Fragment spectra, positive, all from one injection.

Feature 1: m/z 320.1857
93.070 13 C7H9+
105.070 5 C8H9+
107.086 4 C8H11+
119.086 10 C9H11+
121.101 38
123.032 5
124.039 4
135.117 4
136.124 9
145.101 6 C11H13+ loss of C7H13NO4
159.117 7 C12H15+ loss of C6H11NO4
185.132 6 C14H17+ loss of C4H9NO4
187.148 5 C14H19+ loss of C4H7NO4
189.128 5 C13H17O+ loss of C5H9NO3
194.082 6 C10H12NO3+ loss of C8H14O
201.127 5 C14H17O+ loss of C4H9NO3
203.143 14 C14H19O+ loss of C4H7NO3
230.153 4 C15H20NO+ loss of C3H6O3
231.138 45 C15H19O2+ loss of C3H7NO2
232.141 7
242.154 10 C16H20NO+ loss of C2H6O3
276.160 4
288.159 100 C17H22NO3+ loss of CH4O
289.163 8
302.175 21 C18H24NO3+ loss of H2O
303.179 4
318.171 4
320.186 22 C18H26NO4+ precursor
-> The ion is C18H26NO4+. Confidence 1.00. RT = 463 s

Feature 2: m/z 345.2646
70.066 1 C4H8N+
93.070 1 C7H9+
107.086 2 C8H11+
108.045 3 C6H6NO+
114.103 3 C5H12N3+
121.101 1
149.107 3 C9H13N2+ loss of C11H20N2O
149.132 3 C11H17+ loss of C9H16N4O
150.091 13 C9H12NO+ loss of C11H21N3
151.096 1
152.107 1 C9H14NO+ loss of C11H19N3
161.132 1 C12H17+ loss of C8H16N4O
187.148 1 C14H19+ loss of C6H14N4O
192.113 5 C10H14N3O+ loss of C10H19N
193.118 1
210.147 2 C10H18N4O+•
215.144 1 C15H19O+ loss of C5H14N4
234.185 1 C15H24NO+ loss of C5H9N3
244.169 6 C16H22NO+ loss of C4H11N3
245.173 1
258.221 2 C18H28N+ loss of C2H5N3O
283.217 1 C19H27N2+ loss of CH6N2O
285.232 1 C19H29N2+ loss of CH4N2O
286.216 14 C19H28NO+ loss of CH5N3
287.220 3
300.243 2 C19H30N3+ loss of CH3NO
328.238 3 C20H30N3O+ loss of NH3
345.264 100 C20H33N4O+ precursor
-> Ion formula probably C20H33N4O+. Confidence 0.78. RT = 461 s

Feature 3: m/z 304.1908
93.070 11 C7H9+
105.070 7 C8H9+ loss of C10H17NO3
107.085 5 C8H11+ loss of C10H15NO3
119.085 12 C9H11+ loss of C9H15NO3
121.101 28
135.117 7
145.101 6 C11H13+ loss of C7H13NO3
150.091 7 C9H12NO+ loss of C9H14O2
159.117 8 C12H15+ loss of C6H11NO3
166.050 18 C8H8NO3+ loss of C10H18
168.066 8 C8H10NO3+ loss of C10H16
185.132 7 C14H17+ loss of C4H9NO3
187.148 7 C14H19+ loss of C4H7NO3
203.143 13 C14H19O+ loss of C4H7NO2
213.127 5 C15H17O+ loss of C3H9NO2
231.138 27 C15H19O2+ loss of C3H7NO
242.154 14 C16H20NO+ loss of C2H6O2
243.156 5
244.169 84 C16H22NO+ loss of C2H4O2
245.173 13
256.169 10 C17H22NO+ loss of CH4O2
285.169 8
286.180 31 C18H24NO2+ loss of H2O
287.184 7
288.159 90 C17H22NO3+ loss of CH4
289.162 5
302.175 34
304.190 100 C18H26NO3+ precursor
-> Ion formula probably C18H26NO3+. Confidence 0.79. RT = 468 s

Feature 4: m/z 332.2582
81.070 2 C6H9+
86.097 1 C5H12N+
93.070 2 C7H9+
95.086 2 C7H11+
105.070 4 C8H9+
107.086 2 C8H11+
119.086 3 C9H11+
121.101 2
128.144 2 C8H18N+
131.086 4 C10H11+
133.101 1 C10H13+ loss of C11H21NO2
136.112 7 C9H14N+ loss of C12H20O2
143.086 1 C11H11+ loss of C10H23NO2
145.101 3 C11H13+ loss of C10H21NO2
164.107 1 C10H14NO+ loss of C11H20O
171.117 3 C13H15+ loss of C8H19NO2
173.132 11 C13H17+ loss of C8H17NO2
174.136 2
180.175 3 C12H22N+ loss of C9H12O2
185.133 2 C14H17+ loss of C7H17NO2
187.148 3 C14H19+ loss of C7H15NO2
210.149 1 C12H20NO2+ loss of C9H14
230.154 1 C15H20NO+ loss of C6H14O
242.154 3
244.170 1 C16H22NO+ loss of C5H12O
270.185 7 C18H24NO+ loss of C3H10O
272.238 3 C19H30N+ loss of C2H4O2
332.258 100 C21H34NO2+ precursor
-> Likely formula C21H33NO2 ([M+H]+, ion C21H34NO2+). Confidence 0.75. RT = 457 s

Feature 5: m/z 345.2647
70.066 1 C4H8N+
93.070 1 C7H9+
107.086 2 C8H11+
108.044 3 C6H6NO+
114.103 3 C5H12N3+
121.101 1
149.107 4 C9H13N2+ loss of C11H20N2O
149.132 3 C11H17+ loss of C9H16N4O
150.091 13 C9H12NO+ loss of C11H21N3
151.095 2
187.148 1 C14H19+ loss of C6H14N4O
192.113 5 C10H14N3O+ loss of C10H19N
210.147 2 C10H18N4O+•
215.144 1
234.185 1 C15H24NO+ loss of C5H9N3
240.232 1 C15H30NO+ loss of C5H3N3
244.170 6 C16H22NO+ loss of C4H11N3
245.173 1
258.222 2 C18H28N+ loss of C2H5N3O
283.217 1 C19H27N2+ loss of CH6N2O
285.232 1 C19H29N2+ loss of CH4N2O
286.217 15 C19H28NO+ loss of CH5N3
287.220 3
300.244 2 C19H30N3+ loss of CH3NO
327.207 1
328.238 3 C20H30N3O+ loss of NH3
329.241 1
345.265 100 C20H33N4O+ precursor
-> Ion formula probably C20H33N4O+. Confidence 0.78. RT = 462 s

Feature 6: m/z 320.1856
93.070 13 C7H9+
105.070 13 C8H9+
107.086 12 C8H11+
119.086 9 C9H11+
121.101 27
135.117 17
136.124 9
145.101 13 C11H13+ loss of C7H13NO4
150.091 9 C9H12NO+ loss of C9H14O3
152.071 11 C8H10NO2+ loss of C10H16O2
180.066 7 C9H10NO3+ loss of C9H16O
185.132 16 C14H17+ loss of C4H9NO4
194.081 21 C10H12NO3+ loss of C8H14O
203.143 12 C14H19O+ loss of C4H7NO3
213.126 7 C15H17O+ loss of C3H9NO3
214.158 7 C15H20N+ loss of C3H6O4
231.138 39 C15H19O2+ loss of C3H7NO2
242.154 24 C16H20NO+ loss of C2H6O3
272.166 16
274.180 17 C17H24NO2+ loss of CH2O2
288.160 100 C17H22NO3+ loss of CH4O
289.163 10
302.176 25 C18H24NO3+ loss of H2O
317.720 16
318.170 60
318.240 10
318.279 31
320.186 83 C18H26NO4+ precursor
-> The ion is C18H26NO4+. Confidence 1.00. RT = 452 s

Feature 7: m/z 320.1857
93.070 5 C7H9+
95.086 2
105.070 4 C8H9+
107.086 4
119.086 4
121.101 4
131.085 4
145.101 5 C11H13+ loss of C7H13NO4
157.101 2
159.080 2
159.117 4
173.132 3
185.132 5 C14H17+ loss of C4H9NO4
187.148 7 C14H19+ loss of C4H7NO4
202.124 3
214.159 3
215.143 3
242.154 29 C16H20NO+ loss of C2H6O3
243.156 3
244.170 10 C16H22NO+ loss of C2H4O3
260.164 3
288.159 100 C17H22NO3+ loss of CH4O
289.163 14
300.196 3
302.175 18 C18H24NO3+ loss of H2O
303.179 3
318.207 5
320.186 12 C18H26NO4+ precursor
-> The ion is C18H26NO4+. Confidence 1.00. RT = 477 s

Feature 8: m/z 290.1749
80.050 2
81.070 2
93.070 4 C7H9+ loss of C10H15NO3
95.086 2
97.029 5 C5H5O2+ loss of C12H19NO
105.070 4 C8H9+ loss of C9H15NO3
107.086 4 C8H11+ loss of C9H13NO3
108.045 3 C6H6NO+ loss of C11H18O2
119.086 3 C9H11+ loss of C8H13NO3
126.055 3
131.086 2
135.117 3
145.101 4 C11H13+ loss of C6H11NO3
150.091 6 C9H12NO+ loss of C8H12O2
154.050 12 C7H8NO3+ loss of C10H16
159.117 4 C12H15+ loss of C5H9NO3
173.133 2
185.132 2
187.148 6 C14H19+ loss of C3H5NO3
202.122 3 C13H16NO+ loss of C4H8O2
215.143 4 C15H19O+ loss of C2H5NO2
216.174 3 C15H22N+ loss of C2H2O3
242.154 5 C16H20NO+ loss of CH4O2
244.170 67 C16H22NO+ loss of CH2O2
245.173 12
272.165 3
288.159 18
290.175 100 C17H24NO3+ precursor
-> The ion is C17H24NO3+. Confidence 1.00. RT = 472 s

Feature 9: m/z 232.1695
91.055 2
93.070 4 C7H9+ loss of C8H13NO
96.045 47 C5H6NO+ loss of C10H16
97.048 2
105.070 2 C8H9+ loss of C7H13NO
107.085 3 C8H11+ loss of C7H11NO
119.085 2
121.102 1
131.085 1
133.101 1
135.117 3
143.086 1
145.102 1
148.077 1
150.091 1
159.116 1
161.095 1
161.132 1
173.096 1
173.132 1
187.147 1
189.126 1
203.143 1
213.127 1
232.170 100 C15H22NO+ precursor
-> The ion is C15H22NO+. May be an in-source fragment. Confidence 0.99. RT = 467 s

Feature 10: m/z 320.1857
81.070 4
93.070 11 C7H9+
105.070 4
107.086 5 C8H11+
119.086 9 C9H11+
121.101 31
123.032 3
136.125 9
145.101 6 C11H13+ loss of C7H13NO4
150.091 3
157.102 4
159.117 5 C12H15+ loss of C6H11NO4
161.132 4 C12H17+ loss of C6H9NO4
171.117 3
185.133 5 C14H17+ loss of C4H9NO4
187.148 6 C14H19+ loss of C4H7NO4
189.127 5 C13H17O+ loss of C5H9NO3
194.081 7 C10H12NO3+ loss of C8H14O
201.127 3
203.143 13 C14H19O+ loss of C4H7NO3
213.127 4 C15H17O+ loss of C3H9NO3
231.138 42 C15H19O2+ loss of C3H7NO2
232.141 6
242.154 8 C16H20NO+ loss of C2H6O3
288.159 100 C17H22NO3+ loss of CH4O
289.163 9
302.175 17 C18H24NO3+ loss of H2O
320.186 21 C18H26NO4+ precursor
-> The ion is C18H26NO4+. Confidence 1.00. RT = 465 s

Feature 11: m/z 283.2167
149.108 1 C9H13N2+ loss of C10H14
173.107 2 C11H13N2+ loss of C8H14
175.123 1 C11H15N2+ loss of C8H12
176.131 2 C11H16N2+•
185.108 4 C12H13N2+ loss of C7H14
189.137 1 C12H17N2+ loss of C7H10
192.103 1
199.123 1 C13H15N2+ loss of C6H12
200.131 8 C13H16N2+•
201.135 1
213.139 1 C14H17N2+ loss of C5H10
239.154 1 C16H19N2+ loss of C3H8
242.153 1
242.190 3 C17H24N+ loss of C2H3N
253.170 10 C17H21N2+ loss of C2H6
254.174 2
267.185 4 C18H23N2+ loss of CH4
268.193 14 C18H24N2+•
269.196 3
283.217 100 C19H27N2+ precursor
-> The ion is C19H27N2+. Confidence 0.99. RT = 456 s

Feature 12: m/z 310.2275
80.050 3 C5H6N+
93.070 2
95.060 15 C5H7N2+
96.064 1
107.086 3 C8H11+
121.102 2
135.117 3
155.058 2
174.102 61 C10H12N3+ loss of C10H16
175.105 7
226.134 1
274.179 2
308.186 2
308.212 2
308.715 3
310.228 100 C20H28N3+ precursor
-> Ion formula probably C20H28N3+. Confidence 0.63. RT = 469 s

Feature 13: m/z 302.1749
93.070 6 C7H9+
109.029 8 C6H5O2+ loss of C12H19NO
119.085 6 C9H11+ loss of C9H13NO3
121.101 11
135.117 8
159.117 10 C12H15+ loss of C6H9NO3
166.050 22 C8H8NO3+ loss of C10H16
168.066 8 C8H10NO3+ loss of C10H14
187.149 6
231.138 6 C15H19O2+ loss of C3H5NO
242.154 14 C16H20NO+ loss of C2H4O2
244.170 100 C16H22NO+ loss of C2H2O2
245.173 7
256.170 8 C17H22NO+ loss of CH2O2
272.237 10
284.164 16 C18H22NO2+ loss of H2O
286.180 34
288.160 9 C17H22NO3+ loss of CH2
300.159 11
300.197 14
300.232 18
302.175 46 C18H24NO3+ precursor
-> The ion is C18H24NO3+. Confidence 0.99. RT = 467 s

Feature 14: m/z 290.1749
80.050 4 C5H6N+
93.070 4
97.029 7 C5H5O2+ loss of C12H19NO
105.070 4
107.086 4
108.045 5 C6H6NO+ loss of C11H18O2
110.060 2
119.086 3
122.097 2
126.055 4 C6H8NO2+ loss of C11H16O
131.085 3
135.117 4
145.101 4 C11H13+ loss of C6H11NO3
150.091 9 C9H12NO+ loss of C8H12O2
154.050 18 C7H8NO3+ loss of C10H16
159.080 2
159.117 6 C12H15+ loss of C5H9NO3
173.132 2
187.148 8 C14H19+ loss of C3H5NO3
202.123 3
215.143 5 C15H19O+ loss of C2H5NO2
216.175 4 C15H22N+ loss of C2H2O3
244.169 100 C16H22NO+ loss of CH2O2
245.173 17
262.180 2
272.164 3
288.160 3
290.175 91 C17H24NO3+ precursor
-> The ion is C17H24NO3+. Confidence 1.00. RT = 464 s

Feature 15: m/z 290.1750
80.050 4
81.070 2
93.070 4
97.029 7 C5H5O2+ loss of C12H19NO
105.070 4
107.086 4
108.045 5 C6H6NO+ loss of C11H18O2
110.060 2
119.086 3
122.097 2
126.055 4 C6H8NO2+ loss of C11H16O
131.086 3
135.117 4
145.101 4 C11H13+ loss of C6H11NO3
150.091 9 C9H12NO+ loss of C8H12O2
154.050 17 C7H8NO3+ loss of C10H16
159.080 2
159.117 6 C12H15+ loss of C5H9NO3
173.132 2
187.148 7 C14H19+ loss of C3H5NO3
202.123 3
215.143 5 C15H19O+ loss of C2H5NO2
216.175 4 C15H22N+ loss of C2H2O3
244.169 100 C16H22NO+ loss of CH2O2
245.173 17
262.180 2
272.164 3
290.175 74 C17H24NO3+ precursor
-> The ion is C17H24NO3+. Confidence 1.00. RT = 462 s

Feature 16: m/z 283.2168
173.107 1 C11H13N2+ loss of C8H14
175.123 1 C11H15N2+ loss of C8H12
176.131 1 C11H16N2+•
185.107 4 C12H13N2+ loss of C7H14
186.111 1
189.139 1 C12H17N2+ loss of C7H10
195.104 1
199.123 1 C13H15N2+ loss of C6H12
200.131 8 C13H16N2+•
201.135 1
213.139 1 C14H17N2+ loss of C5H10
239.154 1 C16H19N2+ loss of C3H8
242.190 2 C17H24N+ loss of C2H3N
253.170 11 C17H21N2+ loss of C2H6
254.173 2
267.185 4 C18H23N2+ loss of CH4
268.193 14 C18H24N2+•
269.197 3
283.217 100 C19H27N2+ precursor
-> The ion is C19H27N2+. Confidence 0.99. RT = 454 s

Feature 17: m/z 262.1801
81.070 7 C6H9+ loss of C10H15NO2
91.054 5 C7H7+ loss of C9H17NO2
93.070 13 C7H9+ loss of C9H15NO2
95.086 5 C7H11+ loss of C9H13NO2
105.070 11 C8H9+ loss of C8H15NO2
107.086 5 C8H11+ loss of C8H13NO2
119.086 14 C9H11+ loss of C7H13NO2
121.101 52
122.104 5
126.055 7 C6H8NO2+ loss of C10H16
131.085 6 C10H11+ loss of C6H13NO2
137.132 10 C10H17+ loss of C6H7NO2
143.085 4 C11H11+ loss of C5H13NO2
145.101 9 C11H13+ loss of C5H11NO2
157.101 7 C12H13+ loss of C4H11NO2
159.117 13 C12H15+ loss of C4H9NO2
161.133 7 C12H17+ loss of C4H7NO2
171.116 4 C13H15+ loss of C3H9NO2
185.133 8 C14H17+ loss of C2H7NO2
187.148 5 C14H19+ loss of C2H5NO2
189.128 11 C13H17O+ loss of C3H7NO
203.143 35 C14H19O+ loss of C2H5NO
204.146 5
213.127 6 C15H17O+ loss of CH7NO
229.122 6
231.138 92 C15H19O2+ loss of CH5N
232.141 13
262.180 100 C16H24NO2+ precursor
-> The ion is C16H24NO2+. Confidence 0.99. RT = 478 s

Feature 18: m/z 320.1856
93.070 7 C7H9+
105.070 3
107.085 4
119.086 7 C9H11+
121.101 20
123.032 5
124.039 3
135.117 3
136.125 5
145.101 3
159.117 4
161.133 2
173.132 3
185.132 3
187.148 4
189.127 3
194.081 5 C10H12NO3+ loss of C8H14O
203.143 5 C14H19O+ loss of C4H7NO3
231.138 16 C15H19O2+ loss of C3H7NO2
242.154 12 C16H20NO+ loss of C2H6O3
260.165 3
276.158 2
288.159 100 C17H22NO3+ loss of CH4O
289.163 11
302.175 6 C18H24NO3+ loss of H2O
318.168 2
318.241 3
320.186 9 C18H26NO4+ precursor
-> The ion is C18H26NO4+. Confidence 1.00. RT = 466 s

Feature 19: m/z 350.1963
105.070 10 C8H9+
107.086 6 C8H11+
119.086 9 C9H11+
121.101 7
143.085 5 C11H11+
145.101 7 C11H13+
157.101 13 C12H13+ loss of C7H15NO5
161.132 14 C12H17+ loss of C7H11NO5
171.117 15 C13H15+ loss of C6H13NO5
173.132 6 C13H17+ loss of C6H11NO5
187.148 5 C14H19+ loss of C5H9NO5
189.127 7 C13H17O+ loss of C6H11NO4
197.133 13 C15H17+ loss of C4H11NO5
215.143 14 C15H19O+ loss of C4H9NO4
243.138 100 C16H19O2+ loss of C3H9NO3
244.142 17
244.169 6 C16H22NO+ loss of C3H6O4
254.153 8 C17H20NO+ loss of C2H8O4
272.164 34 C17H22NO2+ loss of C2H6O3
273.167 6
300.160 36 C18H22NO3+ loss of CH6O2
301.162 7
318.170 46 C18H24NO4+ loss of CH4O
319.173 8
332.185 98 C19H26NO4+ loss of H2O
333.189 20
348.217 5
350.196 31 C19H28NO5+ precursor
-> Likely formula C19H27NO5 ([M+H]+, ion C19H28NO5+). Confidence 0.91. RT = 454 s

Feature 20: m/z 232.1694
68.050 1
81.070 1
91.054 2
93.070 3 C7H9+ loss of C8H13NO
95.086 1
96.045 45 C5H6NO+ loss of C10H16
97.048 3
98.060 1
105.070 2 C8H9+ loss of C7H13NO
107.086 2 C8H11+ loss of C7H11NO
108.044 1
119.086 1
121.101 1
124.076 1
131.085 1
135.117 3
136.076 1
138.090 1
145.101 1
148.076 1
150.091 1
203.143 1
230.155 1
232.169 100 C15H22NO+ precursor
-> The ion is C15H22NO+. May be an in-source fragment. Confidence 0.99. RT = 466 s

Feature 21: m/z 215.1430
91.055 15 C7H7+ loss of C8H12O
93.070 7 C7H9+ loss of C8H10O
105.070 22 C8H9+ loss of C7H10O
117.070 8 C9H9+ loss of C6H10O
119.086 8 C9H11+ loss of C6H8O
121.065 25 C8H9O+ loss of C7H10
128.062 7 C10H8+•
129.070 12 C10H9+ loss of C5H10O
131.086 10 C10H11+ loss of C5H8O
141.070 5 C11H9+ loss of C4H10O
142.078 10 C11H10+•
143.085 15 C11H11+ loss of C4H8O
145.101 21 C11H13+ loss of C4H6O
155.085 11 C12H11+ loss of C3H8O
156.093 9 C12H12+•
157.101 15 C12H13+ loss of C3H6O
159.081 6 C11H11O+ loss of C4H8
159.116 7 C12H15+ loss of C3H4O
167.085 13 C13H11+ loss of C2H8O
169.101 6 C13H13+ loss of C2H6O
171.117 8 C13H15+ loss of C2H4O
173.096 6 C12H13O+ loss of C3H6
173.131 5 C13H17+ loss of C2H2O
182.109 11 C14H14+•
187.148 19 C14H19+ loss of CO
197.132 22 C15H17+ loss of H2O
213.127 20
215.143 100 C15H19O+ precursor
-> The ion is C15H19O+. Confidence 1.00. RT = 474 s

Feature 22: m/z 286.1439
91.054 7 C7H7+ loss of C10H13NO3
93.070 10 C7H9+ loss of C10H11NO3
105.070 15 C8H9+ loss of C9H11NO3
107.086 7 C8H11+ loss of C9H9NO3
119.085 10 C9H11+ loss of C8H9NO3
121.101 6
131.086 9 C10H11+ loss of C7H9NO3
143.085 6 C11H11+ loss of C6H9NO3
145.101 12 C11H13+ loss of C6H7NO3
150.091 6 C9H12NO+ loss of C8H8O2
158.097 6 C11H12N+ loss of C6H8O3
159.116 8 C12H15+ loss of C5H5NO3
182.097 12 C13H12N+ loss of C4H8O3
183.105 7
185.132 11 C14H17+ loss of C3H3NO3
187.148 12 C14H19+ loss of C3HNO3
197.120 26 C14H15N+•
198.126 8
212.143 18 C15H18N+ loss of C2H2O3
215.143 8 C15H19O+ loss of C2HNO2
225.115 7 C15H15NO+•
240.138 63 C16H18NO+ loss of CH2O2
241.142 7
242.154 25 C16H20NO+ loss of CO2
244.170 56
260.165 6
284.220 13
286.144 100 C17H20NO3+ precursor
-> The ion is C17H20NO3+. Confidence 0.99. RT = 471 s

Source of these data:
Sample origin: Dysidea (sponge)
Material: frozen sponge tissue
Setting: Solomon Islands
Extract: dichloromethane-methanol (1:1)
Method: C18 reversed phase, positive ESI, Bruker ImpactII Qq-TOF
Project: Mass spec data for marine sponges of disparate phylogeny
Tags: Marine sponge, Natural products
Accession: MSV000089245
